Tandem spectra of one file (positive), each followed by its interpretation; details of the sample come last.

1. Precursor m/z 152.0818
69.0456 7 C3H5N2+ (loss of C4H5NO)
83.0611 16 C4H7N2+ (loss of C3H3NO)
88.0050 16
97.0100 20
107.0604 6 C6H7N2+ (loss of CH3NO)
109.0766 29 C6H9N2+ (loss of HNCO)
110.0717 82 C5H8N3+ (loss of C2H2O)
111.0207 16
111.0556 19 C5H7N2O+ (loss of C2H3N)
111.0672 7
124.0871 100 C6H10N3+ (loss of CO)
133.0768 11
135.0555 19 C7H7N2O+ (loss of NH3)
152.0821 91 C7H10N3O+ (precursor)
Result: Composition C7H10N3O+; not identified further. (p = 1.00). Eluted at 705 s.
Chance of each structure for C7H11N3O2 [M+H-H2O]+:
3-amino-4-(1H-imidazol-5-yl)butanoic acid, NC(CC(=O)O)Cc1cnc[nH]1 30%
1-Methyl-L-histidine, Cn1cnc(CC(N)C(=O)O)c1 4%
other 66%

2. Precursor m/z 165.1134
59.0612 6 C2H7N2+ (loss of C6H6N2)
66.0346 3
83.0610 45 C4H7N2+ (loss of C4H6N2)
84.0450 6
107.0608 17 C6H7N2+ (loss of C2H6N2)
115.9646 2
123.0919 6 C7H11N2+ (loss of CH2N2)
124.0871 100 C6H10N3+ (loss of C2H3N)
125.0712 10
125.0823 10 C5H9N4+ (loss of C3H4)
147.0918 3
148.0869 46 C8H10N3+ (loss of NH3)
149.0824 2
165.1137 60 C8H13N4+ (precursor)
Result: Composition C8H13N4+; not identified further. (p = 1.00). Eluted at 707 s.

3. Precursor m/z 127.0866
58.0660 14 C3H8N+ (loss of C3H3NO)
59.0612 82 C2H7N2+ (loss of C4H4O)
60.0452 7 C2H6NO+ (loss of C4H5N)
68.0502 8 C4H6N+ (loss of C2H5NO)
69.0342 27 C4H5O+ (loss of C2H6N2)
69.0706 5 C5H9+ (loss of CH2N2O)
85.0767 48 C4H9N2+ (loss of C2H2O)
86.0607 12 C4H8NO+ (loss of C2H3N)
86.0970 13
99.0922 11 C5H11N2+ (loss of CO)
109.0764 8 C6H9N2+ (loss of H2O)
110.0607 5 C6H8NO+ (loss of NH3)
116.9722 5
127.0869 100 C6H11N2O+ (precursor)
Result: Likely formula C6H10N2O ([M+H]+, ion C6H11N2O+). (p = 0.92). Eluted at 709 s.
Chance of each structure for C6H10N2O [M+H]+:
2,4-dimethyl-4,5-dihydro-1H-pyrimidin-6-one, CC1=NC(C)CC(=O)N1 45%
2-methyl-1,4,5,6-tetrahydro-1,3-diazepin-7-one, CC1=NCCCC(=O)N1 6%
other 49%

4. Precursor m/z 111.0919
69.0454 2 C3H5N2+ (loss of C3H6)
70.0658 18 C4H8N+ (loss of C2H3N)
71.0498 1
83.0609 1 C4H7N2+ (loss of C2H4)
93.0452 1
111.0920 100 C6H11N2+ (precursor)
Result: Composition C6H11N2+; not identified further. (p = 1.00). Eluted at 708 s.

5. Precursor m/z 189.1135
66.0346 3 C4H4N+ (loss of C6H9N3)
80.0013 2
80.9484 2
107.0608 38 C6H7N2+ (loss of C4H6N2)
108.0567 2 C5H6N3+ (loss of C5H7N)
147.0534 3
148.0870 46 C8H10N3+ (loss of C2H3N)
149.0713 6
149.0818 3 C7H9N4+ (loss of C3H4)
172.0870 22 C10H10N3+ (loss of NH3)
173.0833 2 C9H9N4+ (loss of CH4)
189.1139 100 C10H13N4+ (precursor)
Result: Composition C10H13N4+; not identified further. (p = 0.99). Eluted at 707 s.

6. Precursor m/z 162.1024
94.0655 1 C6H8N+ (loss of C3H4N2)
121.0162 1
121.0763 4 C7H9N2+ (loss of C2H3N)
121.9659 1
122.0714 1 C6H8N3+ (loss of C3H4)
122.0841 1 C7H10N2+•
122.0967 1 C8H12N+ (loss of CN2)
123.0794 1 C6H9N3+•
135.0916 1 C8H11N2+ (loss of HCN)
136.0869 1 C7H10N3+ (loss of C2H2)
138.9930 3
145.0757 1 C9H9N2+ (loss of NH3)
147.0791 2 C8H9N3+•
162.1023 100 C9H12N3+ (precursor)
Result: Composition C9H12N3+; not identified further. (p = 1.00). Eluted at 709 s.

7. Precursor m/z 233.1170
57.0708 35 C4H9+ (loss of C10H8O3)
85.1018 100 C6H13+ (loss of C8H4O3)
125.0133 5
149.0235 53 C8H5O3+ (loss of C6H12)
Result: Composition C14H17O3+; not identified further. Class: Benzene and substituted derivatives. (p = 0.99). Eluted at 476 s.
Chance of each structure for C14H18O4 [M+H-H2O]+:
2-(4-methylpentoxycarbonyl)benzoic acid, CC(C)CCCOC(=O)c1ccccc1C(=O)O 7%
2-(3-methylpentoxycarbonyl)benzoic acid, CCC(C)CCOC(=O)c1ccccc1C(=O)O 3%
other 90%

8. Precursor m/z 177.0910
58.0660 6
77.9456 2
91.0547 5 C7H7+ (loss of C4H6O2)
109.0652 2 C7H9O+ (loss of C4H4O)
113.9640 3
119.0045 2
119.0495 14 C8H7O+ (loss of C3H6O)
121.0649 8 C8H9O+ (loss of C3H4O)
131.0855 4 C10H11+ (loss of CH2O2)
135.9266 2
149.0961 20 C10H13O+ (loss of CO)
153.9380 3
159.0806 5 C11H11O+ (loss of H2O)
177.0910 100 C11H13O2+ (precursor)
Result: Composition C11H13O2+; not identified further. (p = 1.00). Eluted at 474 s.

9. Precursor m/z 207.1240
58.0660 4 C3H8N+ (loss of C7H7N3O)
83.0610 20 C4H7N2+ (loss of C6H8N2O)
84.0452 6 C4H6NO+ (loss of C6H9N3)
107.0608 2
115.9643 17
124.0872 33 C6H10N3+ (loss of C4H5NO)
125.0712 5 C6H9N2O+ (loss of C4H6N2)
133.9744 8
148.0869 37 C8H10N3+ (loss of C2H5NO)
149.0709 4
165.1135 100 C8H13N4+ (loss of C2H2O)
166.0975 29 C8H12N3O+ (loss of C2H3N)
190.0974 7 C10H12N3O+ (loss of NH3)
207.1244 30 C10H15N4O+ (precursor)
Result: Composition C10H15N4O+; not identified further. (p = 0.95). Eluted at 706 s.

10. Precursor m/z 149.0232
93.0697 5
94.0171 5
121.0287 25 C7H5O2+ (loss of CO)
126.9728 6
140.9511 6
149.0235 100 C8H5O3+ (precursor)
Result: Composition C8H5O3+; not identified further. (p = 0.97). Eluted at 524 s.

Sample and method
Species: Rattus norvegicus
Acquired on: Q Exactive
Preparation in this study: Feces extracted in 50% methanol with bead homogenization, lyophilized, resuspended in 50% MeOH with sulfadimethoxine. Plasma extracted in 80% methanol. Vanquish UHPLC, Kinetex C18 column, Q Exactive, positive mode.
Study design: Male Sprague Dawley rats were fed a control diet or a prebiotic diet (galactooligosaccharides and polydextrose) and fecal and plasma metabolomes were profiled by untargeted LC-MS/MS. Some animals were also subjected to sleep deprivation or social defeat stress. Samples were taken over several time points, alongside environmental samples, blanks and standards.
Extract: methanol-water methanol-water (1:1)
Strain: Sprague Dawley
Material: feces
Latitude and longitude as deposited: 42.06 N, 87.67 W
Sleep: ad libitum
Time: time point 4
Treatment: control diet
Method: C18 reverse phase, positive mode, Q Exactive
Dataset: ONR Primary - Stool and Plasma
Accession: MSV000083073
